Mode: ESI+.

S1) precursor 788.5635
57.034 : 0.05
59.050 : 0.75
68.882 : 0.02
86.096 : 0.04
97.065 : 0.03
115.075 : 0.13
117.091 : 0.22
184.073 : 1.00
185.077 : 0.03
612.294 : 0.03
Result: ether phosphatidylcholine; PC O-38:8; C46H78NO7P; [M+H]+. RT = 4.2 min.
Fragment ions: 57.034 C3H5O+; 59.050 C3H7O+; 86.096 C5H12N+; 115.075 C6H11O2+; 117.091 C6H13O2+; 184.073 C5H15NO4P+

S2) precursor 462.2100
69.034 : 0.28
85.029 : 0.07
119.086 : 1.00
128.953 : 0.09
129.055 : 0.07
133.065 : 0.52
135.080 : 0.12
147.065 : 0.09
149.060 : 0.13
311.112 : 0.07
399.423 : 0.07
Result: Ion C24H32NO8+, likely [M+NH4]+ of C24H28O8; structure open. RT = 3.1 min.
Fragment ions: 69.034 C4H5O+; 85.029 C4H5O2+; 119.086 C9H11+; 129.055 C6H9O3+; 133.065 C9H9O+; 135.080 C9H11O+; 147.065 C6H11O4+; 149.060 C9H9O2+; 311.112 C15H19O7+ loss of C9H13NO

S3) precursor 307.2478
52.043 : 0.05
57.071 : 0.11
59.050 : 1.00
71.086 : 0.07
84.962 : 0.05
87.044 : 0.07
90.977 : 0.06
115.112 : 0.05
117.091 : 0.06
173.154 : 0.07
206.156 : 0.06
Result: Ion C16H35O5+, likely [M+H]+ of C16H34O5; structure open. Likely class: Organooxygen compounds. RT = 3.5 min.
Structure candidates for C16H34O5 [M+H]+, most likely first: CCCCOCC(C)OCC(C)OCC(C)OCC(C)O: 30%; 3-[3-[3-(3-butoxypropoxy)propoxy]propoxy]propan-1-ol, CCCCOCCCOCCCOCCCOCCCO: 24%; 2-[2-[2-(2-butoxypropoxy)propoxy]propoxy]propan-1-ol, CCCCOC(C)COC(C)COC(C)COC(C)CO: 5%; not listed: 41%
Fragment ions: 57.071 C4H9+; 59.050 C3H7O+; 71.086 C5H11+; 87.044 C4H7O2+; 115.112 C7H15O+ loss of C9H20O4; 117.091 C6H13O2+ loss of C10H22O3; 173.154 C10H21O2+ loss of C6H14O3

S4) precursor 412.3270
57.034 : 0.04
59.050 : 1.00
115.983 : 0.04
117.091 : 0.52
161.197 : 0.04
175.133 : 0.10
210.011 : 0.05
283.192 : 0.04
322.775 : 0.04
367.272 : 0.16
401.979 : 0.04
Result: Ion C20H46NO7+, likely [M+NH4]+ of C20H42O7; structure open. Likely class: Organooxygen compounds. RT = 2.7 min.
Structure candidates for C20H42O7 [M+NH4]+, most likely first: CCOC(C)COC(C)COC(C)COC(C)COC(C)COC(C)CO: 24%; CCOCC(C)OCC(C)OCC(C)OCC(C)OCC(C)OCC(C)O: 20%; not listed: 56%
Fragment ions: 57.034 C3H5O+; 59.050 C3H7O+; 117.091 C6H13O2+; 175.133 C9H19O3+; 367.272 C18H39O7+ loss of C2H7N

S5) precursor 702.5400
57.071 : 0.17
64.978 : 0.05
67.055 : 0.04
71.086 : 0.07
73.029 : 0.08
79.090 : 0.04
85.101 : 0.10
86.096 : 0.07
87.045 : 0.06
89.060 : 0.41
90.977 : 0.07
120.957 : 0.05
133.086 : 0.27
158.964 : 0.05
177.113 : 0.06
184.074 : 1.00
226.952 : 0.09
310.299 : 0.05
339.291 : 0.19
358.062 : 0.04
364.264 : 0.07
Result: The ion is best explained as C39H77NO7P+. RT = 4.7 min.
Fragment ions: 57.071 C4H9+; 71.086 C5H11+; 73.029 C3H5O2+; 85.101 C6H13+; 86.096 C5H12N+; 87.045 C4H7O2+; 184.074 C5H15NO4P+; 339.291 C21H39O3+

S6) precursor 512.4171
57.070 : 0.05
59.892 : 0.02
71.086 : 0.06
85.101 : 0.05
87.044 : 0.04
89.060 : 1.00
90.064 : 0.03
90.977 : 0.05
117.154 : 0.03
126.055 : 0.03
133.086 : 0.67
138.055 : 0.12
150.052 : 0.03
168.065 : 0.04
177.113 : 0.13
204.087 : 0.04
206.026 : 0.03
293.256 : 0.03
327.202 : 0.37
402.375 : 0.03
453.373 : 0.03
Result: Ion C26H58NO8+, likely [M+NH4]+ of C26H54O8; structure open. Likely class: Organooxygen compounds. RT = 4.6 min.
Structure candidates for C26H54O8 [M+NH4]+, most likely first: Dodecylheptaglycol, CCCCCCCCCCCCOCCOCCOCCOCCOCCOCCOCCO: 30%; CCCCCCCCCCC(C)OCCOCCOCCOCCOCCOCCOCCO (in silico): 5%; not listed: 65%
Fragment ions: 57.070 C4H9+; 71.086 C5H11+; 85.101 C6H13+; 87.044 C4H7O2+; 89.060 C4H9O2+; 133.086 C6H13O3+; 168.065 C8H10NO3+; 177.113 C8H17O4+; 327.202 C14H31O8+ loss of C12H27N

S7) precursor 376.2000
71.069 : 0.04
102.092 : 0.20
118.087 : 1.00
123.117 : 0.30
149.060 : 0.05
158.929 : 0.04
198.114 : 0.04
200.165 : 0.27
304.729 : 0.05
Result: Ion C17H30NO8+, likely [M+H]+ of C17H29NO8; structure open. RT = 1.8 min.
Fragment ions: 102.092 C5H12NO+; 118.087 C5H12NO2+; 123.117 C9H15+; 149.060 C9H9O2+; 200.165 C11H22NO2+ loss of C6H8O6

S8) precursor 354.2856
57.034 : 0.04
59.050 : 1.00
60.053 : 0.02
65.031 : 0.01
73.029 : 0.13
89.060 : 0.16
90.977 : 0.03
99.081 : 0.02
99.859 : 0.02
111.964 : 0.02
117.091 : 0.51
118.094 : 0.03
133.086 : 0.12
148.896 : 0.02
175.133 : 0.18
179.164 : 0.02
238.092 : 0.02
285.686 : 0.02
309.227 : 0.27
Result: Ion C17H40NO6+, likely [M+NH4]+ of C17H36O6; structure open. Likely class: Organooxygen compounds. RT = 2.4 min.
Structure candidates for C17H36O6 [M+NH4]+, most likely first: CCOCC(C)OCC(C)OCC(C)OCC(C)OCC(C)O: 46%; CCOC(C)COC(C)COC(C)COC(C)COC(C)CO: 29%; not listed: 25%
Fragment ions: 57.034 C3H5O+; 59.050 C3H7O+; 73.029 C3H5O2+; 89.060 C4H9O2+; 117.091 C6H13O2+; 133.086 C6H13O3+; 175.133 C9H19O3+ loss of C8H21NO3; 309.227 C15H33O6+ loss of C2H7N

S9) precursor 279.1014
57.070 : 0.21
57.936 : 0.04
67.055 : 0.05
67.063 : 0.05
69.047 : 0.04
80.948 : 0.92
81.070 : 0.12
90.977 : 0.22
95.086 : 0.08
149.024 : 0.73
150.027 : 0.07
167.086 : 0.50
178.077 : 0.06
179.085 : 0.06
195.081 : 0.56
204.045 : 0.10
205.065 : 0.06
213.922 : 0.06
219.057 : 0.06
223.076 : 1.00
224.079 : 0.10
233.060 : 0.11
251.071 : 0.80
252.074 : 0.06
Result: Ion formula C18H15O3+; adduct and structure open. RT = 4.1 min.
Fragment ions: 67.055 C5H7+; 81.070 C6H9+ loss of C12H6O3; 149.024 C8H5O3+ loss of C10H10; 167.086 C13H11+ loss of C5H4O3; 195.081 C14H11O+ loss of C4H4O2; 205.065 C15H9O+ loss of C3H6O2; 223.076 C15H11O2+ loss of C3H4O; 233.060 C16H9O2+ loss of C2H6O; 251.071 C16H11O3+ loss of C2H4

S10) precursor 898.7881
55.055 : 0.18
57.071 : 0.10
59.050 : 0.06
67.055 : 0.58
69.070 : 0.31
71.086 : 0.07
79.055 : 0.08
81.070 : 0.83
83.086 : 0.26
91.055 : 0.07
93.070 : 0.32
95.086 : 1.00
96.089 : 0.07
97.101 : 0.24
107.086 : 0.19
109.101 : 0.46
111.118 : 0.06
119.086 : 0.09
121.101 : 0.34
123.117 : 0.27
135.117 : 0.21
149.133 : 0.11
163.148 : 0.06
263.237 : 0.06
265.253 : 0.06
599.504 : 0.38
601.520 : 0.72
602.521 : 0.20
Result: triacylglycerol; TG 54:5; C57H100O6; [M+NH4]+. Only the total of carbons and double bonds is known. RT = 5.8 min.
Fragment ions: 55.055 C4H7+; 57.071 C4H9+; 59.050 C3H7O+; 67.055 C5H7+; 69.070 C5H9+; 71.086 C5H11+; 79.055 C6H7+; 81.070 C6H9+; 83.086 C6H11+; 91.055 C7H7+; 93.070 C7H9+; 95.086 C7H11+; 97.101 C7H13+; 107.086 C8H11+; 109.101 C8H13+; 111.118 C8H15+; 119.086 C9H11+; 121.101 C9H13+; 123.117 C9H15+; 135.117 C10H15+; 149.133 C11H17+; 163.148 C12H19+; 263.237 C18H31O+; 265.253 C18H33O+; 599.504 C39H67O4+; 601.520 C39H69O4+

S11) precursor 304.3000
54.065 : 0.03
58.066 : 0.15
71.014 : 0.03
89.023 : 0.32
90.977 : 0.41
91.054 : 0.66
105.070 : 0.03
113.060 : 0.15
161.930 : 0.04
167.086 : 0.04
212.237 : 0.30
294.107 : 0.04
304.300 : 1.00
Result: Ion formula C21H38N+; adduct and structure open. Likely class: Benzene and substituted derivatives. RT = 3.6 min.
Fragment ions: 58.066 C3H8N+; 91.054 C7H7+; 105.070 C8H9+ loss of C13H29N; 212.237 C14H30N+ loss of C7H8; 304.300 C21H38N+ precursor

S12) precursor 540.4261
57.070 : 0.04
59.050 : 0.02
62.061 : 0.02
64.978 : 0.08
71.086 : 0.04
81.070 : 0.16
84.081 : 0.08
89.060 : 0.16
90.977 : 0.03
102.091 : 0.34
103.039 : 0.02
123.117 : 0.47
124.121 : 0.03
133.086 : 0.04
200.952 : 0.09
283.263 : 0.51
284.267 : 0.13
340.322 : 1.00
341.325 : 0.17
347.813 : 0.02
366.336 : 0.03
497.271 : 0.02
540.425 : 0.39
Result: Ion C31H58NO6+, likely [M+H]+ of C31H57NO6; structure open. Likely class: Fatty Acyls. RT = 4.6 min.
Structure candidates for C31H57NO6 [M+H]+, most likely first: CCCCCCCCCCCCCCCC(=O)OCCN1C(C)(C)CC(OC(=O)CCC(=O)O)CC1(C)C (in silico): 23%; not listed: 77%
Fragment ions: 71.086 C5H11+; 81.070 C6H9+; 84.081 C5H10N+; 102.091 C5H12NO+; 123.117 C9H15+; 283.263 C18H35O2+; 340.322 C21H42NO2+; 540.425 C31H58NO6+ precursor

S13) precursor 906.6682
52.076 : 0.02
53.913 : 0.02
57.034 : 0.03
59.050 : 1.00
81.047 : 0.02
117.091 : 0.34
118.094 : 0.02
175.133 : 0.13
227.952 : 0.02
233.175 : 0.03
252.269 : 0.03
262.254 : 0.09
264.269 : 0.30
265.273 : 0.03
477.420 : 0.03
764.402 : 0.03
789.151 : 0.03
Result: Ion formula C45H96NO16+; adduct and structure open. Likely class: Organooxygen compounds. RT = 4.4 min.
Fragment ions: 59.050 C3H7O+; 117.091 C6H13O2+; 175.133 C9H19O3+; 262.254 C18H32N+; 264.269 C18H34N+

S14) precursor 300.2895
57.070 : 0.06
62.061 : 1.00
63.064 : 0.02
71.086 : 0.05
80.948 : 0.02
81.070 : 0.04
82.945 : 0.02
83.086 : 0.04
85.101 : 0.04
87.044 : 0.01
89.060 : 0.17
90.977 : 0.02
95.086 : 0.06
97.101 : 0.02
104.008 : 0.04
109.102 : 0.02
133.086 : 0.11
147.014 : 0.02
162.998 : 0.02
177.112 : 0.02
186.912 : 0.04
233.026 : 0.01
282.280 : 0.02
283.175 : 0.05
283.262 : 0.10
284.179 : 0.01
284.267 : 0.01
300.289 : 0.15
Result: Neutral formula C18H37NO2 ([M+H]+); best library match Palmitoylethanolamide, SMILES CCCCCCCCCCCCCCCC(=O)NCCO. Shorthand NAE 16:0. Branching and double-bond position are not determined by this spectrum. Class: Organic acids and derivatives / Carboximidic acids and derivatives. RT = 4.7 min.
Fragment ions: 57.070 C4H9+; 62.061 C2H8NO+; 71.086 C5H11+; 81.070 C6H9+; 83.086 C6H11+; 85.101 C6H13+; 95.086 C7H11+; 97.101 C7H13+; 109.102 C8H13+ loss of C10H25NO2; 282.280 C18H36NO+ loss of H2O; 283.262 C18H35O2+ loss of NH3; 300.289 C18H38NO2+ precursor

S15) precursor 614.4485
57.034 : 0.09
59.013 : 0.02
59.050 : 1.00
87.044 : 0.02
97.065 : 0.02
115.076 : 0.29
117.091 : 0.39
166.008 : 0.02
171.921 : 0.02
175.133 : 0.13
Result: Ion C30H64NO11+, likely [M+NH4]+ of C30H60O11; structure open. Likely class: Organooxygen compounds. RT = 3.6 min.
Structure candidates for C30H60O11 [M+NH4]+, most likely first: CC(O)COC(C)COC(C)COC(C)COC(C)COC(C)COC(C)COC(C)COC(C)COCC1CO1 (in silico): 16%; CC(CO)OCC(C)OCC(C)OCC(C)OCC(C)OCC(C)OCC(C)OCC(C)OCC(C)OCC1CO1 (in silico): 6%; not listed: 78%
Fragment ions: 57.034 C3H5O+; 59.050 C3H7O+; 115.076 C6H11O2+; 117.091 C6H13O2+; 175.133 C9H19O3+

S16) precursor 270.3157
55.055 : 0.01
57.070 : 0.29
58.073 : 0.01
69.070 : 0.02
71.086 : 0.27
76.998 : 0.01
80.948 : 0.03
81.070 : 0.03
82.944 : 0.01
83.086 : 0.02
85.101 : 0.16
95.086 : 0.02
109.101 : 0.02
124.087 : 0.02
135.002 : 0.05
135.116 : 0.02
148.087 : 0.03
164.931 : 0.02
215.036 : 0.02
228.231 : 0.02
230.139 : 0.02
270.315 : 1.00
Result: Ion formula C18H40N+; adduct and structure open. Likely class: Organonitrogen compounds. RT = 4.7 min.
Fragment ions: 57.070 C4H9+; 69.070 C5H9+; 71.086 C5H11+ loss of C13H29N; 83.086 C6H11+ loss of C12H29N; 85.101 C6H13+ loss of C12H27N; 270.315 C18H40N+ precursor

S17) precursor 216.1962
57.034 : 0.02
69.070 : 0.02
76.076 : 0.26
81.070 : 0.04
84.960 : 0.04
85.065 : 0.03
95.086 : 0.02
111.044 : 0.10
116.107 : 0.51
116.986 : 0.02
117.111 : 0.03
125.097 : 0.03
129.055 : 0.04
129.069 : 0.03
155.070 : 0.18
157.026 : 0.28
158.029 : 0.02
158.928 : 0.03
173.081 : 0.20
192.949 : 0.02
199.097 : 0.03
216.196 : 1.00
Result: Ion C12H26NO2+, likely [M+H]+ of C12H25NO2; structure open. RT = 0.5 min.
Structure candidates for C12H25NO2 [M+H]+, most likely first: 1-(2-hydroxypropyl)-2,2,6,6-tetramethylpiperidin-4-ol, CC(O)CN1C(C)(C)CC(O)CC1(C)C: 14%; 1-(3-hydroxypropyl)-2,2,6,6-tetramethylpiperidin-4-ol, CC1(C)CC(O)CC(C)(C)N1CCCO (in silico): 13%; 1-(2-methoxyethyl)-2,2,6,6-tetramethylpiperidin-4-ol, COCCN1C(C)(C)CC(O)CC1(C)C: 6%; not listed: 67%
Fragment ions: 57.034 C3H5O+ loss of C9H21NO; 69.070 C5H9+ loss of C7H17NO2; 76.076 C3H10NO+ loss of C9H16O; 81.070 C6H9+ loss of C6H17NO2; 85.065 C5H9O+ loss of C7H17NO; 95.086 C7H11+ loss of C5H15NO2; 116.107 C6H14NO+ loss of C6H12O; 216.196 C12H26NO2+ precursor

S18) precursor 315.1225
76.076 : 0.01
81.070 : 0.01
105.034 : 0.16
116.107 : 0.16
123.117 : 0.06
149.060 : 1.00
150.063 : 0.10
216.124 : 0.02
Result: Ion formula C18H19O5+; adduct and structure open. May be an in-source fragment. RT = 1.6 min.
Fragment ions: 105.034 C7H5O+; 149.060 C9H9O2+ loss of C9H10O3

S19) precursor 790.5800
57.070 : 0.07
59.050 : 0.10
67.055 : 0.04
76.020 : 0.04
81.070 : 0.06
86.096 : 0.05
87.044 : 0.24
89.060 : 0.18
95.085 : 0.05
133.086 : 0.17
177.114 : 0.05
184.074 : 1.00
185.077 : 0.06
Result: [M+H]+ of PC O-38:7, C46H80NO7P (rule-based lipid annotation). Sum composition; the individual chains are not resolved. RT = 4.7 min.
Fragment ions: 57.070 C4H9+; 59.050 C3H7O+; 67.055 C5H7+; 81.070 C6H9+; 86.096 C5H12N+; 87.044 C4H7O2+; 95.085 C7H11+; 184.074 C5H15NO4P+

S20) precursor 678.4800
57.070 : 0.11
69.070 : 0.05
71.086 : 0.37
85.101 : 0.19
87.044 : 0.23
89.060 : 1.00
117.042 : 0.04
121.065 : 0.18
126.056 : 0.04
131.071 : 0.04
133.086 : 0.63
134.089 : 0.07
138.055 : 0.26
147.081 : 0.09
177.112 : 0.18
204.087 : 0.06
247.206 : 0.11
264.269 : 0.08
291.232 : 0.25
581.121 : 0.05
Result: Ion formula C35H68NO11+; adduct and structure open. Likely class: Phenol ethers. RT = 4.4 min.
Fragment ions: 57.070 C4H9+; 69.070 C5H9+; 71.086 C5H11+; 85.101 C6H13+; 87.044 C4H7O2+; 89.060 C4H9O2+; 121.065 C8H9O+; 131.071 C6H11O3+; 133.086 C6H13O3+; 147.081 C10H11O+; 177.112 C8H17O4+; 204.087 C8H14NO5+; 247.206 C17H27O+; 264.269 C18H34N+; 291.232 C19H31O2+

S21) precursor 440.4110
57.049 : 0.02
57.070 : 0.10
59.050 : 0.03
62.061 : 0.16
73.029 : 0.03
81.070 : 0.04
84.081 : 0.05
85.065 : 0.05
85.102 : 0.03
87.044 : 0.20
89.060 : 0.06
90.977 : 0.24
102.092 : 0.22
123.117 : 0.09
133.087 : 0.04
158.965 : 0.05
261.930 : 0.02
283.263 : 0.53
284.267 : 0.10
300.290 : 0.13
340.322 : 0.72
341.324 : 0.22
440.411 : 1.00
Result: Ion C27H54NO3+, likely [M+H]+ of C27H53NO3; structure open. RT = 4.6 min.
Structure candidates for C27H53NO3 [M+H]+, most likely first: CCCCCCCCCCCCCCCC(=O)OCCN1C(C)(C)CC(O)CC1(C)C (in silico): 20%; not listed: 80%
Fragment ions: 57.070 C4H9+; 59.050 C3H7O+; 62.061 C2H8NO+; 81.070 C6H9+; 84.081 C5H10N+; 85.065 C5H9O+; 87.044 C4H7O2+; 102.092 C5H12NO+; 123.117 C9H15+; 283.263 C18H35O2+ loss of C9H19NO; 300.290 C18H38NO2+ loss of C9H16O; 340.322 C21H42NO2+ loss of C6H12O; 440.411 C27H54NO3+ precursor

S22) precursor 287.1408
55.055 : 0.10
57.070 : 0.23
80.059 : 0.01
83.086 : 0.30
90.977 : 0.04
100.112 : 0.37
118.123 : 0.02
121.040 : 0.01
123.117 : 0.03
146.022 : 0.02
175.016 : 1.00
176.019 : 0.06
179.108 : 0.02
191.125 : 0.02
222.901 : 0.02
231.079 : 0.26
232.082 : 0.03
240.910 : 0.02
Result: Ion C14H24O4P+, likely [M+H]+ of C14H23O4P; structure open. RT = 3.1 min.
Structure candidates for C14H23O4P [M+H]+, most likely first: (2,4-ditert-butylphenyl) dihydrogen phosphate, CC(C)(C)c1ccc(OP(=O)(O)O)c(C(C)(C)C)c1: 30%; (3,5-ditert-butylphenyl) dihydrogen phosphate, CC(C)(C)c1cc(OP(=O)(O)O)cc(C(C)(C)C)c1: 20%; not listed: 50%
Fragment ions: 55.055 C4H7+; 57.070 C4H9+; 83.086 C6H11+; 175.016 C6H8O4P+ loss of C8H16; 231.079 C10H16O4P+ loss of C4H8

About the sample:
Instrument: Q Exactive
Method: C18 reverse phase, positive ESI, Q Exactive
Run type: blank
Tags: SEED, untargeted metabolomics, fecal
